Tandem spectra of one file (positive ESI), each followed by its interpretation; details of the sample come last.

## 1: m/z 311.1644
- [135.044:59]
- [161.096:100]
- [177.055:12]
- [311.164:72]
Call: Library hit: Avobenzone; C20H22O3; [M+H]+; COc1ccc(C(=O)CC(=O)c2ccc(C(C)(C)C)cc2)cc1. Class: Linear 1,3-diarylpropanoids. Elutes at 428 s.
Assigned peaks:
- 135.044 C8H7O2+ methylenedioxybenzyl or methoxybenzoyl
- 161.096 C11H13O+ (piece *C(=O)c1ccc(C(C)(C)C)cc1)
- 177.055 C10H9O3+ (piece *C(=O)CC(=O)c1ccc(OC)cc1)
- 311.164 C20H23O3+ precursor

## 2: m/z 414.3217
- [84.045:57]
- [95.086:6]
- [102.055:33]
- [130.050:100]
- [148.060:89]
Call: [M+H]+ of Glu-C18:0 (C23H43NO5); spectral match. CCCCCCCCCCCCCCCCCC(=O)NC(CCC(=O)O)C(=O)O Chain isomers are possible. Elutes at 422 s.
Assigned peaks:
- 84.045 C4H6NO+
- 95.086 C7H11+
- 102.055 C4H8NO2+
- 130.050 C5H8NO3+
- 148.060 C5H10NO4+

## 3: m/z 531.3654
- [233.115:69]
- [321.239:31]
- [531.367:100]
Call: Ion formula C30H52NaO6+; adduct and structure open. Elutes at 426 s.
Assigned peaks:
- 233.115 C12H18NaO3+
- 321.239 C18H34NaO3+
- 531.367 C30H52NaO6+ precursor

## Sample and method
Species named by the depositors: Homo sapiens
Instrument: Q Exactive
Extract: ethanol
Setting: house
Material: surface swab
Title: Homechem LCMS data
